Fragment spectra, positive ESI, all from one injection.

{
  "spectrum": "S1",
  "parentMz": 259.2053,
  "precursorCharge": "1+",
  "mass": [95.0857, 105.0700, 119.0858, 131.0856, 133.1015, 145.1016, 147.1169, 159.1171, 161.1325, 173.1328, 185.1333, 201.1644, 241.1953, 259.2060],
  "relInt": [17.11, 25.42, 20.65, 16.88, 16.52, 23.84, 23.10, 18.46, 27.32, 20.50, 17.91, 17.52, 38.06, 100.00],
  "label": ["C7H11+", "C8H9+", "C9H11+", "C10H11+", "C10H13+", "C11H13+", "C11H15+", "C12H15+", "C12H17+ loss of C6H10O", "C13H17+ loss of C5H10O", "C14H17+ loss of C4H10O", "C15H21+ loss of C3H6O", "C18H25+ loss of H2O", "precursor"]
}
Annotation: Composition C18H27O+; not identified further. Likely class: Fatty Acyls. Confidence 1.00. RT 5.7 min.

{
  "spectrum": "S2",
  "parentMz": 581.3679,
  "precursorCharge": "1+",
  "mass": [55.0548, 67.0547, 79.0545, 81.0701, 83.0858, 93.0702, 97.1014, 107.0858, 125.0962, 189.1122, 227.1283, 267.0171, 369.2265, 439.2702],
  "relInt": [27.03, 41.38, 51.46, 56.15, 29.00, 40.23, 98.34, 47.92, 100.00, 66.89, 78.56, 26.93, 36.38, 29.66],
  "label": ["C4H7+", "C5H7+", "C6H7+", "C6H9+", "C6H11+", "C7H9+", "C7H13+", "C8H11+", "C8H13O+", "C9H17O4+", "C12H19O4+", "", "C20H33O6+", "C24H39O7+"]
}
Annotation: Composition C32H53O9+; not identified further. Confidence 0.99. RT 5.9 min.

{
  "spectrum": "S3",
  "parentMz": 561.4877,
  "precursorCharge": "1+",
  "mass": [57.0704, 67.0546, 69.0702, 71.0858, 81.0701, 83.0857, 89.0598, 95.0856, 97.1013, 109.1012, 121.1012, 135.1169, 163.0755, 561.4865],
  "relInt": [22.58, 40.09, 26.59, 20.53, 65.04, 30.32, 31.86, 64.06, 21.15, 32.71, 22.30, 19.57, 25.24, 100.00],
  "label": ["C4H9+", "C5H7+", "C5H9+", "C5H11+", "C6H9+", "C6H11+", "", "C7H11+", "C7H13+", "C8H13+", "C9H13+", "C10H15+", "C10H11O2+", "precursor"]
}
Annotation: Composition C36H65O4+; not identified further. Confidence 1.00. RT 6.7 min.
Possible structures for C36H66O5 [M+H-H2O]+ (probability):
0.04 CCCCCCC(O)CC=CCCCCCCCC(=O)OC(=O)CCCCCCCC=CCC(O)CCCCCC
0.04 CCCCCC=CCC(CCCCCCCCC(=O)O)OC(CC=CCCCCC)CCCCCCCCC(=O)O
0.04 CCCCCCC(CC=CCCCCCCCC(=O)O)OC(CC=CCCCCCCCC(=O)O)CCCCCC
0.03 CCCCCCC(O)CC=CCCCCCCCC(=O)OC(CC=CCCCCCCCC(=O)O)CCCCCC
0.85 not listed

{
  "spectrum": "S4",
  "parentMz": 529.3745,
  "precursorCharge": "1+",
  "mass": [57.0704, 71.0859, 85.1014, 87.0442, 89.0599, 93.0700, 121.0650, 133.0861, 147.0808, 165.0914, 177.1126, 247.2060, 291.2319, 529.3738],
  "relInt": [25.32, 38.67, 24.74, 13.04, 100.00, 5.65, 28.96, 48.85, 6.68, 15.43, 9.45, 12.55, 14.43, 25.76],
  "label": ["C4H9+", "C5H11+", "C6H13+", "C4H7O2+", "", "C7H9+", "C8H9O+", "", "C10H11O+", "C10H13O2+", "", "C17H27O+", "C19H31O2+", "precursor"]
}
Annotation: Ion C29H53O8+, likely [M+H]+ of C29H52O8; structure open. Likely class: Phenol ethers. Confidence 0.97. RT 6.9 min.
Possible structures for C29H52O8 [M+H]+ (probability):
0.43 CCCCCCCCCc1ccc(OCCOCCOCCOCCOCCOCCOCCO)cc1
0.05 CCCCCCC(C)(C)c1ccc(OCCOCCOCCOCCOCCOCCOCCO)cc1
0.03 CCCCCCCCCc1ccccc1OCCOCCOCCOCCOCCOCCOCCO
0.49 not listed

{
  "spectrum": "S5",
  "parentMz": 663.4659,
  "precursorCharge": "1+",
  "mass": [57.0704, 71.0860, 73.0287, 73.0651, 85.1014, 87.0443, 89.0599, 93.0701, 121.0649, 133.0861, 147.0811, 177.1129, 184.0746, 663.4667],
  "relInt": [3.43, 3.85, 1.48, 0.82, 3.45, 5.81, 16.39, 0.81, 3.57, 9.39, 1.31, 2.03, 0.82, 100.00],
  "label": ["C4H9+", "C5H11+", "C3H5O2+", "C4H9O+", "C6H13+", "C4H7O2+", "C4H9O2+", "C7H9+", "C8H9O+", "C6H13O3+", "C10H11O+", "C8H17O4+", "", "precursor"]
}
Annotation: Ion C33H68NaO11+, likely [M+Na]+ of C33H68O11; structure open. Likely class: Organooxygen compounds. This ion alone may not settle the call. Confidence 0.90. RT 6.9 min.

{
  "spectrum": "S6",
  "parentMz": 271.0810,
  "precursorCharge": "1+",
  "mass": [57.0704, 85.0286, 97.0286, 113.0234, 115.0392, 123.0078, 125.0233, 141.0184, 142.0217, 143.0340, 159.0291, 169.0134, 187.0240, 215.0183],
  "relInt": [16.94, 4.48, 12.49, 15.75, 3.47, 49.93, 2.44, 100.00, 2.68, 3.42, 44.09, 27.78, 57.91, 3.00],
  "label": ["C4H9+", "C4H5O2+", "C5H5O2+", "C5H5O3+", "", "", "", "C6H5O4+", "", "", "C6H7O5+", "C7H5O5+", "C7H7O6+ loss of C5H8O", ""]
}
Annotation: Composition C12H15O7+; not identified further. Likely class: Carboxylic acids and derivatives. Confidence 0.94. RT 6.8 min.

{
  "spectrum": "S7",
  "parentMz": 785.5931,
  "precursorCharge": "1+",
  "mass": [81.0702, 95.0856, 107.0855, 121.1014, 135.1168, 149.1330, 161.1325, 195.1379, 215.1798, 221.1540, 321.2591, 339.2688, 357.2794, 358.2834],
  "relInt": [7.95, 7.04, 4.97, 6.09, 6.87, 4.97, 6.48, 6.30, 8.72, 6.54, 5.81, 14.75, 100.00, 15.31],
  "label": ["C6H9+", "C7H11+", "C8H11+", "C9H13+", "C10H15+", "C11H17+", "C12H17+", "C12H19O2+", "C16H23+", "C14H21O2+", "C24H33+", "C24H35O+", "C24H37O2+", ""]
}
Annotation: Composition C48H81O8+; not identified further. Likely class: Steroids and steroid derivatives. Confidence 1.00. RT 5.8 min.
Possible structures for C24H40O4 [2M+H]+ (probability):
0.30 Deoxycholic acid, CC(CCC(=O)O)C1CCC2C3CCC4CC(O)CCC4(C)C3CC(O)C12C
0.14 ChenoDeoxyCholic acid, CC(CCC(=O)O)C1CCC2C3C(O)CC4CC(O)CCC4(C)C3CCC12C
0.07 Hyodeoxycholic acid, CC(CCC(=O)O)C1CCC2C3CC(O)C4CC(O)CCC4(C)C3CCC12C
0.04 1beta,3alpha-Dihydroxy-5beta-cholan-24-oic Acid, CC(CCC(=O)O)C1CCC2C3CCC4CC(O)CC(O)C4(C)C3CCC12C
0.04 CC(CCC(=O)O)C1CCC2C3CCC4CC(O)CCC4(C)C3C(O)CC12C
0.41 not listed

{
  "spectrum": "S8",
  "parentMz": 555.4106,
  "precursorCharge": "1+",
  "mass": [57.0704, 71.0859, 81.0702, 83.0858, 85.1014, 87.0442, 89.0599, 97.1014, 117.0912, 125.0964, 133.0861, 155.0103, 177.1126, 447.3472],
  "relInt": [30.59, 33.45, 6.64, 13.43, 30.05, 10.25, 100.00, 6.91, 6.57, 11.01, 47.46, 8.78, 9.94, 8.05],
  "label": ["C4H9+", "C5H11+", "C6H9+", "C6H11+", "C6H13+", "C4H7O2+", "C4H9O2+", "C7H13+", "C6H13O2+", "C8H13O+", "C6H13O3+", "", "C8H17O4+", ""]
}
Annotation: Ion C28H59O10+, likely [M+H]+ of C28H58O10; structure open. Likely class: Organooxygen compounds. Confidence 0.95. RT 6.1 min.
Possible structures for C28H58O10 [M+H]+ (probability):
0.52 CCCCCCCCCCOCCOCCOCCOCCOCCOCCOCCOCCOCCO
0.06 CC(C)CCCCCCCOCCOCCOCCOCCOCCOCCOCCOCCOCCO
0.42 not listed

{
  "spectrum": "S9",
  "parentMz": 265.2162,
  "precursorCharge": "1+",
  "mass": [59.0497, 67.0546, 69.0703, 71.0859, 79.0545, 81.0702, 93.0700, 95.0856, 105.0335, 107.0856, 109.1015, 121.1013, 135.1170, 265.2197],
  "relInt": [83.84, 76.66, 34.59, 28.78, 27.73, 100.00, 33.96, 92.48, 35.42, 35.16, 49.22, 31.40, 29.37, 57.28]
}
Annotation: No annotation. RT 5.3 min.

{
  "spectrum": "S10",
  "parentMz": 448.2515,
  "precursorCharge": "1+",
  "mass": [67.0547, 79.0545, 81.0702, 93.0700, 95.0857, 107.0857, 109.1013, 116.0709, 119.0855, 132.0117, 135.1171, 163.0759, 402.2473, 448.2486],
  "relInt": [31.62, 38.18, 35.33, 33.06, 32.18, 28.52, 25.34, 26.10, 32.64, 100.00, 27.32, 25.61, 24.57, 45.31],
  "label": ["C5H7+", "C6H7+", "C6H9+", "C7H9+", "C7H11+", "C8H11+", "C8H13+", "C5H10NO2+", "C9H11+", "C4H6NO2S+", "C10H15+", "C10H11O2+", "C24H36NO2S+ loss of CH2O2", "precursor"]
}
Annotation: Formula C25H37NO4S ([M+H]+), rings plus double bonds: 8. No structure assigned. RT 5.7 min.

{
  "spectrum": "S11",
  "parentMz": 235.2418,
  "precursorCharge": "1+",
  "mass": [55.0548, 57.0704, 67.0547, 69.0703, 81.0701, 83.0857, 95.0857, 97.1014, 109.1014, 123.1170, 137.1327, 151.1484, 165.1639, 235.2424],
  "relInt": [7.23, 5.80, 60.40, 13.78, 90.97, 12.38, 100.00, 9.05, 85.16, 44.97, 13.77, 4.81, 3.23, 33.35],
  "label": ["C4H7+", "C4H9+", "C5H7+", "C5H9+", "C6H9+", "C6H11+", "C7H11+", "C7H13+", "C8H13+", "C9H15+", "C10H17+ loss of C7H14", "C11H19+ loss of C6H12", "", "precursor"]
}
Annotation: Composition C17H31+; not identified further. Confidence 1.00. RT 7.2 min.
Possible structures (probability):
0.07 heptadeca-8,10-dien-7-ol, CCCCCCC=CC=CC(O)CCCCCC as [M+H-H2O]+
0.07 heptadeca-9,11-dien-8-ol, CCCCCC=CC=CC(O)CCCCCCC as [M+H-H2O]+
0.07 heptadeca-7,9-dien-6-ol, CCCCCCCC=CC=CC(O)CCCCC as [M+H-H2O]+
0.07 3Z,6Z,9Z-Heptadecatriene, CCC=CCC=CCC=CCCCCCCC as [M+H]+
0.72 not listed

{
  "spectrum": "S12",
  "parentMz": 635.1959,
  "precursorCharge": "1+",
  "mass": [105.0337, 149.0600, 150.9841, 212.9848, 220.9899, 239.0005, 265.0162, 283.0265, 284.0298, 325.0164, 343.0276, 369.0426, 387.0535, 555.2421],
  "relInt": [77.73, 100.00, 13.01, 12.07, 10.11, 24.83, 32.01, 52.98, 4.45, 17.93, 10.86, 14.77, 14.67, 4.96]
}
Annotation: No annotation. RT 5.8 min.

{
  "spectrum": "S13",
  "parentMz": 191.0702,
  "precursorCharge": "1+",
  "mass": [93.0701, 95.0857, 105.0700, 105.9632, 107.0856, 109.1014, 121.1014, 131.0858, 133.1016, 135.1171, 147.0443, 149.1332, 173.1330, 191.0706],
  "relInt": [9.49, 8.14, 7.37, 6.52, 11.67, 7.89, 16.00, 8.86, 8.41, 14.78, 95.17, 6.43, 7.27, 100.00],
  "label": ["C7H9+ loss of C4H2O3", "", "C8H9+ loss of C3H2O3", "", "C8H11+ loss of C3O3", "", "", "", "", "", "C9H7O2+ loss of C2H4O", "", "", "precursor"]
}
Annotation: Composition C11H11O3+; not identified further. Confidence 1.00. RT 5.5 min.

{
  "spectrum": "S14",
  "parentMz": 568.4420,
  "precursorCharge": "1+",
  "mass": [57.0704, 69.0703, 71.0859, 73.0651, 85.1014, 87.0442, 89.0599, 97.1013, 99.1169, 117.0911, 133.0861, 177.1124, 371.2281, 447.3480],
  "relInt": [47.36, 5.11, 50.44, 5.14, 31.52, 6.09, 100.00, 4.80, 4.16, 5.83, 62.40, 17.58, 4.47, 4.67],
  "label": ["C4H9+", "C5H9+", "C5H11+", "C4H9O+", "C6H13+", "C4H7O2+", "C4H9O2+", "C7H13+", "C7H15+", "C6H13O2+", "C6H13O3+", "C8H17O4+", "C16H35O9+", ""]
}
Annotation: Ion C29H62NO9+, likely [M+NH4]+ of C29H58O9; structure open. Confidence 0.97. RT 6.9 min.
Possible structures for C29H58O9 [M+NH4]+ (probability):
0.11 CCCCCCCCCCCCCOCCOCCOCCOCCOCCOCCOCCC(=O)OC
0.09 CCCCCCCCCCCCOCCOCCOCCOCCOCCOCCOCCC(=O)OCC
0.04 CCCCCCCCCCCCCCOCCOCCOCCOCCOCCOCCOCCC(=O)O (in silico)
0.76 not listed

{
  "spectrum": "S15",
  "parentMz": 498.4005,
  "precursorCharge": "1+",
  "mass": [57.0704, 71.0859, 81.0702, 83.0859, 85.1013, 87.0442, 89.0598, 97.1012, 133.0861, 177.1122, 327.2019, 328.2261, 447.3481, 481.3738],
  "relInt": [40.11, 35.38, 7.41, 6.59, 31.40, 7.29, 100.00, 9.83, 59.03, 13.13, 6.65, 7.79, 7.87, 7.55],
  "label": ["C4H9+", "C5H11+", "C6H9+", "C6H11+", "C6H13+", "C4H7O2+", "C4H9O2+", "C7H13+", "C6H13O3+", "C8H17O4+", "C14H31O8+", "", "", "C25H53O8+ loss of NH3"]
}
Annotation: Ion C25H56NO8+, likely [M+NH4]+ of C25H52O8; structure open. Likely class: Organooxygen compounds. Confidence 0.99. RT 6.4 min.
Possible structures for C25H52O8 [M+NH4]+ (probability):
0.47 CCCCCCCCCCCOCCOCCOCCOCCOCCOCCOCCO
0.53 not listed

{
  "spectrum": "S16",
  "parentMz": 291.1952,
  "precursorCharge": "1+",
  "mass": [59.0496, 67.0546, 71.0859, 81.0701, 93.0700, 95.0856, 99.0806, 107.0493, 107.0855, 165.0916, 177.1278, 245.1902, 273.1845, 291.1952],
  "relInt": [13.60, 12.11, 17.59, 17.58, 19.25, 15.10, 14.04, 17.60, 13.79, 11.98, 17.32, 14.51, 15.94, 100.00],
  "label": ["", "C5H7+", "", "C6H9+", "C7H9+", "C7H11+", "C6H11O+", "C7H7O+", "C8H11+", "C10H13O2+", "C12H17O+", "C17H25O+ loss of CH2O2", "C18H25O2+ loss of H2O", "precursor"]
}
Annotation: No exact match. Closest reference: FA 18:4;O ([M+H-H2O]+ 275.2006), shifted by +15.9949 (+O). That gives C18H27O3+. The formula is firmer than the structure. RT 5.5 min.

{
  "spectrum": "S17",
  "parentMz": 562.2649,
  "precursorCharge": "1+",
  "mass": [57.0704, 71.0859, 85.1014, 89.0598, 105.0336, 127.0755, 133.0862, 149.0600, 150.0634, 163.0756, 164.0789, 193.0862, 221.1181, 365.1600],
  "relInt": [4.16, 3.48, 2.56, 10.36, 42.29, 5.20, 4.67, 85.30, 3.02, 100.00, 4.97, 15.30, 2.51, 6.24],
  "label": ["C4H9+", "", "", "C4H9O2+", "C7H5O+", "C7H11O2+", "C6H13O3+", "C9H9O2+", "", "C10H11O2+", "", "C11H13O3+", "", "C19H25O7+"]
}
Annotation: Ion C29H40NO10+, likely [M+NH4]+ of C29H36O10; structure open. Likely class: Benzene and substituted derivatives. Confidence 0.90. RT 6.8 min.

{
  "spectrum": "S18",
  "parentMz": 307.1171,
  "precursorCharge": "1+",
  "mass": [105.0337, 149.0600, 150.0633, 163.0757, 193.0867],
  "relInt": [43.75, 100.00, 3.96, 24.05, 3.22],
  "label": ["C7H5O+", "C9H9O2+", "", "C10H11O2+", ""]
}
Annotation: Best ion formula, uncertain: C16H19O6+. Confidence 0.89. RT 6.2 min.

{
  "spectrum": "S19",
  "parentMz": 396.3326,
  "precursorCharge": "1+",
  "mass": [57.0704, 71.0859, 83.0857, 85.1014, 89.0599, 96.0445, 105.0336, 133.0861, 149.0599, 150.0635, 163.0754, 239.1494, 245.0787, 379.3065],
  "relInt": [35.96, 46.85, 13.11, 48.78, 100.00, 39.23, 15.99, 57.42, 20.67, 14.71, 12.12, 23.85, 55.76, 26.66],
  "label": ["C4H9+", "C5H11+", "C6H11+", "C6H13+", "C4H9O2+", "", "C7H5O+", "C6H13O3+", "", "", "", "C10H23O6+", "", "C20H43O6+ loss of NH3"]
}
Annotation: Composition C20H46NO6+; not identified further. Likely class: Organooxygen compounds. Confidence 1.00. RT 6.1 min.

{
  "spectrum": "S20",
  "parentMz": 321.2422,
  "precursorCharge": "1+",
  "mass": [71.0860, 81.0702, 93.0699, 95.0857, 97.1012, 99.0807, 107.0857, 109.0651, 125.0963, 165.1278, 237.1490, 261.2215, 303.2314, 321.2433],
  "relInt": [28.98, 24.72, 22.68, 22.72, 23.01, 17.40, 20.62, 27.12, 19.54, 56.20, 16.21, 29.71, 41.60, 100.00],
  "label": ["C5H11+", "C6H9+", "C7H9+", "C7H11+", "C7H13+", "C6H11O+", "C8H11+", "C7H9O+", "C8H13O+", "C11H17O+", "", "", "C20H31O2+ loss of H2O", "precursor"]
}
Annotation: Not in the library, but it fragments like FA 18:3;O offset by +26.0157 = +C2H2. That gives C20H32O3 ([M+H]+). Probably C2H2 more (two carbons and a double bond); the site is not known. The link is tentative. RT 5.6 min.

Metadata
Organism: Homo sapiens
Instrument: Q Exactive
Material: feces
Extract: 90% ethanol
Swab type: S2
Method: C18 RP-UHPLC Q Exactive positive
Title: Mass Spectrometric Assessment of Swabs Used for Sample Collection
